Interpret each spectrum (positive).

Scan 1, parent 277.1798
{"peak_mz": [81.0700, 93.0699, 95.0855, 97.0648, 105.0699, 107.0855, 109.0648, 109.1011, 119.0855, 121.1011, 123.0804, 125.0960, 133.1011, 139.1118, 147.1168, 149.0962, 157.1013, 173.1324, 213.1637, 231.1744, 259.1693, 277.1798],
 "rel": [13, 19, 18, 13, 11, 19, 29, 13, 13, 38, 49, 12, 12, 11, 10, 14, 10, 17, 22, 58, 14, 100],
 "label": ["C6H9+", "C7H9+", "C7H11+", "C6H9O+", "C8H9+", "C8H11+", "C7H9O+", "C8H13+", "C9H11+", "C9H13+", "C8H11O+", "", "C10H13+", "", "C11H15+", "C10H13O+", "C12H13+", "C13H17+", "C16H21+", "C16H23O+", "C17H23O2+", "precursor"]}
Annotation: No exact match. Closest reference: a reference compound, C=C1CCC2C(C)(C(=O)O)CCCC2(C)C1CCC(=CCO)CO ([M+H-H2O]+ 319.2268), shifted by -42.0470 (-C3H6). That gives C17H25O3+. The formula is firmer than the structure. RT 4.3 min.

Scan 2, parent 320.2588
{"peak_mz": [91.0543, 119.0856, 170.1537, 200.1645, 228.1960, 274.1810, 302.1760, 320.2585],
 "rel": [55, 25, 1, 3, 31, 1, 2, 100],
 "label": ["C7H7+", "C9H11+", "", "C11H22NO2+", "C13H26NO2+", "", "", "precursor"]}
Annotation: Ion C20H34NO2+, likely [M+H]+ of C20H33NO2; structure open. RT 3.9 min.

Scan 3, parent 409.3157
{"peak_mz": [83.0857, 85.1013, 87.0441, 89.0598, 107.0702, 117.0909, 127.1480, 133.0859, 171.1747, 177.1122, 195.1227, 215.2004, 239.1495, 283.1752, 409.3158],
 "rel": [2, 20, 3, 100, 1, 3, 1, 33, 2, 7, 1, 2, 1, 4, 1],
 "label": ["", "C6H13+", "", "C4H9O2+", "", "", "", "C6H13O3+", "", "C8H17O4+", "", "", "", "C12H27O7+", "precursor"]}
Annotation: The ion is C21H45O7+. Class: Organooxygen compounds. RT 5.5 min.

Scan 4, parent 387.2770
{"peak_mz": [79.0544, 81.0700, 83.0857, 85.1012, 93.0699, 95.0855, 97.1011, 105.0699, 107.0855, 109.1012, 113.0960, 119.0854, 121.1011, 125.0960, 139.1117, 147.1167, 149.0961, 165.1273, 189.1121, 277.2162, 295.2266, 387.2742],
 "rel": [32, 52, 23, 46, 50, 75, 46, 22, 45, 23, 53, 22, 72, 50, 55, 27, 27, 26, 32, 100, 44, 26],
 "label": ["C6H7+", "C6H9+", "C6H11+", "C6H13+", "C7H9+", "C7H11+", "C7H13+", "C8H9+", "C8H11+", "C8H13+", "C7H13O+", "C9H11+", "C9H13+", "C8H13O+", "C9H15O+", "C11H15+", "C10H13O+", "C11H17O+", "", "C18H29O2+", "C18H31O3+", "precursor"]}
Annotation: Precursor ion composition C24H37NO3+; no structure assigned. RT 4.5 min.

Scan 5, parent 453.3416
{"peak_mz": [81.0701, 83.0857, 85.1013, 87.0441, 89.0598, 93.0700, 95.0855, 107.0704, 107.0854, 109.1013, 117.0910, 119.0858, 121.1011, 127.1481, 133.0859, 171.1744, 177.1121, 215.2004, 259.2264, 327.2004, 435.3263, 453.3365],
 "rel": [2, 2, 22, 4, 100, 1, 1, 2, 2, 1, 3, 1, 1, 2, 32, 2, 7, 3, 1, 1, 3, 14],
 "label": ["", "", "C6H13+", "C4H7O2+", "C4H9O2+", "", "", "", "", "", "", "", "", "", "C6H13O3+", "", "C8H17O4+", "", "", "", "", ""]}
Annotation: The ion is C23H49O8+. Class: Organooxygen compounds. RT 5.5 min.

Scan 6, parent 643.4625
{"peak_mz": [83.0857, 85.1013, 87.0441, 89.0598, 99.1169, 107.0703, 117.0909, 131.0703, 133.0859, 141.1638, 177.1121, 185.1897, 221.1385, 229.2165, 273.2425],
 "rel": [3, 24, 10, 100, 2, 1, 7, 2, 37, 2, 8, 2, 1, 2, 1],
 "label": ["", "C6H13+", "C4H7O2+", "C4H9O2+", "", "", "C6H13O2+", "", "C6H13O3+", "", "C8H17O4+", "", "", "", ""]}
Annotation: The ion is C32H67O12+. RT 5.8 min.

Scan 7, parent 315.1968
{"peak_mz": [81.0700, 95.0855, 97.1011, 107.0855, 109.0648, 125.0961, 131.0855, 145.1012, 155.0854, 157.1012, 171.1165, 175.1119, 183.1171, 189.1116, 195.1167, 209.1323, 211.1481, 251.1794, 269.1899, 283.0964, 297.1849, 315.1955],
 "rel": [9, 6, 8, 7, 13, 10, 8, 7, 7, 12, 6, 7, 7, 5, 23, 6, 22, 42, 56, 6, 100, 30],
 "label": ["C6H9+", "C7H11+", "C7H13+", "C8H11+", "C7H9O+", "C8H13O+", "C10H11+", "C11H13+", "C12H11+", "C12H13+", "C13H15+", "C12H15O+", "C14H15+", "", "C15H15+", "C16H17+", "C16H19+", "C19H23+", "C19H25O+", "", "C20H25O2+", "precursor"]}
Annotation: The ion is C20H27O3+. Class: Prenol lipids. RT 4.3 min.

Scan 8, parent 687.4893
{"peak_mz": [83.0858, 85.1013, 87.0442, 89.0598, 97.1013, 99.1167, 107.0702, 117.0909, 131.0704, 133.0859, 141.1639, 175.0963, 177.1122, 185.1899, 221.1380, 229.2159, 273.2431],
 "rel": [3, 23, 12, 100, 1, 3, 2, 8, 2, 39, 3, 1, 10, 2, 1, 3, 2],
 "label": ["", "C6H13+", "C4H7O2+", "C4H9O2+", "", "", "", "C6H13O2+", "", "C6H13O3+", "", "", "C8H17O4+", "", "", "", ""]}
Annotation: The ion is C34H71O13+. RT 5.9 min.

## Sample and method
Source given for the study: Homo sapiens
Instrument: Q Exactive
Run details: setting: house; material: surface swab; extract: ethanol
Data set: Homechem LCMS data
